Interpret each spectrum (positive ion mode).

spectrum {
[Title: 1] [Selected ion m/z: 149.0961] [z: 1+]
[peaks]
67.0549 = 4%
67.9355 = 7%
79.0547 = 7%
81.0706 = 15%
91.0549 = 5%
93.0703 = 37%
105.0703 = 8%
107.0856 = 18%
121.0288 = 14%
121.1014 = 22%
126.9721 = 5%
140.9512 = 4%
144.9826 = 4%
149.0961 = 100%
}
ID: Ion formula C10H13O+; adduct and structure open. May be an in-source fragment. tR 399 s.
Annotated peaks: 67.0549 C5H7+ (C5H6O lost); 79.0547 C6H7+ (C4H6O lost); 81.0706 C6H9+ (C4H4O lost); 91.0549 C7H7+ (C3H6O lost); 93.0703 C7H9+ (C3H4O lost); 105.0703 C8H9+ (C2H4O lost); 107.0856 C8H11+ (C2H2O lost); 121.1014 C9H13+ (CO lost); 149.0961 C10H13O+ (precursor)

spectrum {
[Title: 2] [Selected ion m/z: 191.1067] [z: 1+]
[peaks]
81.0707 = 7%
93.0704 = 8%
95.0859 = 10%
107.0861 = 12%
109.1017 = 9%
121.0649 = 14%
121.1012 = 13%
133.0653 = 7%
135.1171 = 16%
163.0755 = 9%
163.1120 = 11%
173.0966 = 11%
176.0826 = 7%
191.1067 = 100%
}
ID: Ion formula C12H15O2+; adduct and structure open. tR 474 s.
Annotated peaks: 81.0707 C6H9+; 93.0704 C7H9+ (C5H6O2 lost); 95.0859 C7H11+ (C5H4O2 lost); 107.0861 C8H11+ (C4H4O2 lost); 109.1017 C8H13+ (C4H2O2 lost); 121.0649 C8H9O+ (C4H6O lost); 121.1012 C9H13+ (C3H2O2 lost); 133.0653 C9H9O+ (C3H6O lost); 135.1171 C10H15+ (C2O2 lost); 163.0755 C10H11O2+ (C2H4 lost); 163.1120 C11H15O+ (CO lost); 173.0966 C12H13O+ (H2O lost); 176.0826 C11H12O2+•; 191.1067 C12H15O2+ (precursor)

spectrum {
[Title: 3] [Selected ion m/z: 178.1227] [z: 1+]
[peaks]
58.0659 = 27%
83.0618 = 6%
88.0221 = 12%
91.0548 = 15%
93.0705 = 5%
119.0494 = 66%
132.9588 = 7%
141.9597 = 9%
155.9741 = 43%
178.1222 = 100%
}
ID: Ion formula C11H16NO+; adduct and structure open. tR 525 s.
Annotated peaks: 58.0659 C3H8N+; 91.0548 C7H7+ (C4H9NO lost); 93.0705 C7H9+ (C4H7NO lost); 119.0494 C8H7O+ (C3H9N lost); 178.1222 C11H16NO+ (precursor)
Chance of each structure for C11H16NO [M]+: 0.23 trimethyl(phenacyl)azanium, C[N+](C)(C)CC(=O)c1ccccc1; 0.18 (3-formylphenyl)methyl-trimethylazanium, C[N+](C)(C)Cc1cccc(C=O)c1; 0.17 (2-formylphenyl)methyl-trimethylazanium, C[N+](C)(C)Cc1ccccc1C=O; 0.04 (4-formylphenyl)methyl-trimethylazanium, C[N+](C)(C)Cc1ccc(C=O)cc1; 0.38 none of these

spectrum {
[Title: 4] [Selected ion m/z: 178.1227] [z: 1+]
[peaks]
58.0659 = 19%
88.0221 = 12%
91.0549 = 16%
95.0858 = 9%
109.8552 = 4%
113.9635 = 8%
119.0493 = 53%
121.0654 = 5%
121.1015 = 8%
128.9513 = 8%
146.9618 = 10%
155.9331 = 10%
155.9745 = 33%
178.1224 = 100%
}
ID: Ion formula C11H16NO+; adduct and structure open. tR 495 s.
Annotated peaks: 58.0659 C3H8N+; 91.0549 C7H7+ (C4H9NO lost); 95.0858 C7H11+ (C4H5NO lost); 119.0493 C8H7O+ (C3H9N lost); 121.0654 C8H9O+ (C3H7N lost); 121.1015 C9H13+ (C2H3NO lost); 178.1224 C11H16NO+ (precursor)
Chance of each structure for C11H16NO [M]+: 0.28 (2-formylphenyl)methyl-trimethylazanium, C[N+](C)(C)Cc1ccccc1C=O; 0.17 trimethyl(phenacyl)azanium, C[N+](C)(C)CC(=O)c1ccccc1; 0.11 (3-formylphenyl)methyl-trimethylazanium, C[N+](C)(C)Cc1cccc(C=O)c1; 0.07 (4-formylphenyl)methyl-trimethylazanium, C[N+](C)(C)Cc1ccc(C=O)cc1; 0.37 none of these

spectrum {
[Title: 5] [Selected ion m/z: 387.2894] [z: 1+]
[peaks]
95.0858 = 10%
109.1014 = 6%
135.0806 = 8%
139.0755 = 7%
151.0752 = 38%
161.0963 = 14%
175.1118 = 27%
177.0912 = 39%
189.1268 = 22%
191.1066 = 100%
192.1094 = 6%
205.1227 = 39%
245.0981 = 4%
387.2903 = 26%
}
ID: Best ion formula, uncertain: C25H39O3+. tR 440 s.
Annotated peaks: 95.0858 C7H11+; 109.1014 C8H13+; 135.0806 C9H11O+; 139.0755 C8H11O2+; 151.0752 C9H11O2+; 161.0963 C11H13O+; 175.1118 C12H15O+; 177.0912 C11H13O2+; 189.1268 C13H17O+; 191.1066 C12H15O2+; 205.1227 C13H17O2+; 387.2903 C25H39O3+ (precursor)

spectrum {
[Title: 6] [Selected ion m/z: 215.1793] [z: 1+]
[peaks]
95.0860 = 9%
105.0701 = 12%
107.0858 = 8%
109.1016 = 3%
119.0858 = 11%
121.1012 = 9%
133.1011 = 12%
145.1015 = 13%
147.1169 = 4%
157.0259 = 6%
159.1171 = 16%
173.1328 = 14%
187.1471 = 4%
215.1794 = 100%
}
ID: Ion formula C16H23+; adduct and structure open. tR 403 s.
Annotated peaks: 95.0860 C7H11+; 105.0701 C8H9+; 107.0858 C8H11+; 109.1016 C8H13+; 119.0858 C9H11+ (C7H12 lost); 121.1012 C9H13+ (C7H10 lost); 133.1011 C10H13+ (C6H10 lost); 145.1015 C11H13+ (C5H10 lost); 147.1169 C11H15+ (C5H8 lost); 159.1171 C12H15+ (C4H8 lost); 173.1328 C13H17+ (C3H6 lost); 215.1794 C16H23+ (precursor)

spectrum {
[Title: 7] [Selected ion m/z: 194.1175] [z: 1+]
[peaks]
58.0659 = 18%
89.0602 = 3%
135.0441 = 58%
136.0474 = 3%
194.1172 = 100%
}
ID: C11H16NO2+; most likely C11H15NO2 as [M+H]+. No structure assigned. tR 542 s.
Annotated peaks: 58.0659 C3H8N+; 135.0441 C8H7O2+ (C3H9N lost); 194.1172 C11H16NO2+ (precursor)
Chance of each structure for C11H15NO2 [M+H]+: 0.18 1,3-Benzodioxolylbutanamine, CCC(N)Cc1ccc2c(c1)OCO2; 0.04 3-[[ethyl(methyl)amino]methyl]benzoic acid, CCN(C)Cc1cccc(C(=O)O)c1; 0.03 CNC(C)Cc1cccc(C(=O)O)c1 (in silico); 0.75 none of these

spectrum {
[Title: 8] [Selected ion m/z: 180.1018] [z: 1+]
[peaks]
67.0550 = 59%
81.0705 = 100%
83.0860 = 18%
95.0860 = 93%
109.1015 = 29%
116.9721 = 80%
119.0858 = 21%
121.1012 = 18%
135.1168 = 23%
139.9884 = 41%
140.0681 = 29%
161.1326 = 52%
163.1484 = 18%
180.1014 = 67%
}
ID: Ion formula C10H14NO2+; adduct and structure open. tR 427 s.
Annotated peaks: 67.0550 C5H7+; 81.0705 C6H9+ (C4H5NO2 lost); 83.0860 C6H11+ (C4H3NO2 lost); 95.0860 C7H11+ (C3H3NO2 lost); 109.1015 C8H13+ (C2HNO2 lost); 119.0858 C9H11+ (CH3NO2 lost); 121.1012 C9H13+ (CHNO2 lost); 180.1014 C10H14NO2+ (precursor)

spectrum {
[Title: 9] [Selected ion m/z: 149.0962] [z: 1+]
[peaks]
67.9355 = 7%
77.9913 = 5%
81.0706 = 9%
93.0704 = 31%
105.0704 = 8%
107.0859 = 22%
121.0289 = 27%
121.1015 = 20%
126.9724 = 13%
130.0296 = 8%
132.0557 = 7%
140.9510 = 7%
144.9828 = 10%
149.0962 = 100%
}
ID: Ion formula C10H13O+; adduct and structure open. tR 433 s.
Annotated peaks: 81.0706 C6H9+ (C4H4O lost); 93.0704 C7H9+ (C3H4O lost); 105.0704 C8H9+ (C2H4O lost); 107.0859 C8H11+ (C2H2O lost); 121.1015 C9H13+ (CO lost); 149.0962 C10H13O+ (precursor)

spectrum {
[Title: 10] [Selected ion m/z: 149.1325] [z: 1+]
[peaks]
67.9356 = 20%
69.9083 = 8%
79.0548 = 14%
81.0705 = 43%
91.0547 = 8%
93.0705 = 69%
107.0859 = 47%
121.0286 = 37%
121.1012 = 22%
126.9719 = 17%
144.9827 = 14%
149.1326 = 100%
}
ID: Ion formula C11H17+; adduct and structure open. tR 478 s.
Annotated peaks: 79.0548 C6H7+ (C5H10 lost); 81.0705 C6H9+ (C5H8 lost); 91.0547 C7H7+ (C4H10 lost); 93.0705 C7H9+ (C4H8 lost); 107.0859 C8H11+ (C3H6 lost); 121.1012 C9H13+ (C2H4 lost); 149.1326 C11H17+ (precursor)

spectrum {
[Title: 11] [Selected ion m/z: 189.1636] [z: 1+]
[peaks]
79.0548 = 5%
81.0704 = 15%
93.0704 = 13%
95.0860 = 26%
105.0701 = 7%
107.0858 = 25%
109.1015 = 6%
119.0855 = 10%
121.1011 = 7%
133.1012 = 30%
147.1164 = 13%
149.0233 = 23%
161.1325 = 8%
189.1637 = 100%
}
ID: Ion formula C14H21+; adduct and structure open. tR 403 s.
Annotated peaks: 79.0548 C6H7+; 81.0704 C6H9+; 93.0704 C7H9+ (C7H12 lost); 95.0860 C7H11+ (C7H10 lost); 105.0701 C8H9+ (C6H12 lost); 107.0858 C8H11+ (C6H10 lost); 109.1015 C8H13+ (C6H8 lost); 119.0855 C9H11+ (C5H10 lost); 121.1011 C9H13+ (C5H8 lost); 133.1012 C10H13+ (C4H8 lost); 147.1164 C11H15+ (C3H6 lost); 161.1325 C12H17+ (C2H4 lost); 189.1637 C14H21+ (precursor)

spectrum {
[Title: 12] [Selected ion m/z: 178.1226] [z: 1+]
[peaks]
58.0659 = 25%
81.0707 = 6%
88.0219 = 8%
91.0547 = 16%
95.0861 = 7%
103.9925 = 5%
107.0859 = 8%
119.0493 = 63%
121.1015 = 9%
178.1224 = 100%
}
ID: Ion formula C11H16NO+; adduct and structure open. tR 382 s.
Annotated peaks: 58.0659 C3H8N+; 81.0707 C6H9+ (C5H7NO lost); 91.0547 C7H7+ (C4H9NO lost); 95.0861 C7H11+ (C4H5NO lost); 107.0859 C8H11+ (C3H5NO lost); 119.0493 C8H7O+ (C3H9N lost); 121.1015 C9H13+ (C2H3NO lost); 178.1224 C11H16NO+ (precursor)
Chance of each structure for C11H16NO [M]+: 0.34 (3-formylphenyl)methyl-trimethylazanium, C[N+](C)(C)Cc1cccc(C=O)c1; 0.27 (2-formylphenyl)methyl-trimethylazanium, C[N+](C)(C)Cc1ccccc1C=O; 0.16 trimethyl(phenacyl)azanium, C[N+](C)(C)CC(=O)c1ccccc1; 0.04 (4-formylphenyl)methyl-trimethylazanium, C[N+](C)(C)Cc1ccc(C=O)cc1; 0.19 none of these

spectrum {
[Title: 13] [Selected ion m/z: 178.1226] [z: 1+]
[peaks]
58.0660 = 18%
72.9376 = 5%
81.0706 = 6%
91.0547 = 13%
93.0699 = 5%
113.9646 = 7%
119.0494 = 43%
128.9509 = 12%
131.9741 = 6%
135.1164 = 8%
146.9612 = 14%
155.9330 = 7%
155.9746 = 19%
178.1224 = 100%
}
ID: Ion formula C11H16NO+; adduct and structure open. tR 464 s.
Annotated peaks: 58.0660 C3H8N+; 81.0706 C6H9+ (C5H7NO lost); 91.0547 C7H7+ (C4H9NO lost); 93.0699 C7H9+ (C4H7NO lost); 119.0494 C8H7O+ (C3H9N lost); 135.1164 C10H15+ (HNCO lost); 178.1224 C11H16NO+ (precursor)
Chance of each structure for C11H16NO [M]+: 0.28 (2-formylphenyl)methyl-trimethylazanium, C[N+](C)(C)Cc1ccccc1C=O; 0.17 trimethyl(phenacyl)azanium, C[N+](C)(C)CC(=O)c1ccccc1; 0.11 (3-formylphenyl)methyl-trimethylazanium, C[N+](C)(C)Cc1cccc(C=O)c1; 0.07 (4-formylphenyl)methyl-trimethylazanium, C[N+](C)(C)Cc1ccc(C=O)cc1; 0.37 none of these

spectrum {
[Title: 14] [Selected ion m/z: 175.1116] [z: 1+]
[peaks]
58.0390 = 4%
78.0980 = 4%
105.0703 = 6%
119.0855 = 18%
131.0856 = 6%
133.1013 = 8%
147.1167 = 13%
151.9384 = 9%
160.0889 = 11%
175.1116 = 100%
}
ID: Ion formula C12H15O+; adduct and structure open. tR 407 s.
Annotated peaks: 105.0703 C8H9+ (C4H6O lost); 119.0855 C9H11+ (C3H4O lost); 131.0856 C10H11+ (C2H4O lost); 133.1013 C10H13+ (C2H2O lost); 147.1167 C11H15+ (CO lost); 160.0889 C11H12O+•; 175.1116 C12H15O+ (precursor)

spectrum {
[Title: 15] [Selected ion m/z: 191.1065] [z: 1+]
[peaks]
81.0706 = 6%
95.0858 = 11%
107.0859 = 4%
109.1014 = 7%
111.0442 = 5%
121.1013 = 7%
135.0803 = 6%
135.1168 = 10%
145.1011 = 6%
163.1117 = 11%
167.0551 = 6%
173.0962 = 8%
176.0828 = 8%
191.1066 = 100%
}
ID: Ion formula C12H15O2+; adduct and structure open. tR 405 s.
Annotated peaks: 81.0706 C6H9+; 95.0858 C7H11+ (C5H4O2 lost); 107.0859 C8H11+ (C4H4O2 lost); 109.1014 C8H13+ (C4H2O2 lost); 111.0442 C6H7O2+ (C6H8 lost); 121.1013 C9H13+ (C3H2O2 lost); 135.0803 C9H11O+ (C3H4O lost); 135.1168 C10H15+ (C2O2 lost); 145.1011 C11H13+ (CH2O2 lost); 163.1117 C11H15O+ (CO lost); 173.0962 C12H13O+ (H2O lost); 176.0828 C11H12O2+•; 191.1066 C12H15O2+ (precursor)

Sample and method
Organism or sample type: Rattus norvegicus
Acquired on: Q Exactive
Study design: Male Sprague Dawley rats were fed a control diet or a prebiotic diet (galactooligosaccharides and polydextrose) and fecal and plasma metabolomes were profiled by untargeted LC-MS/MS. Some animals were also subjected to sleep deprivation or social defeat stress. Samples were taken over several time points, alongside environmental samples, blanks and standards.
Sample metadata: latitude and longitude as deposited: 42.06 N, 87.67 W; method: C18 reverse phase, positive mode, Q Exactive; time: time point 2; material: feces; treatment: prebiotic diet (GOS and polydextrose); extract: methanol-water methanol-water (1:1); strain: Sprague Dawley
Data set: ONR Primary - Stool and Plasma
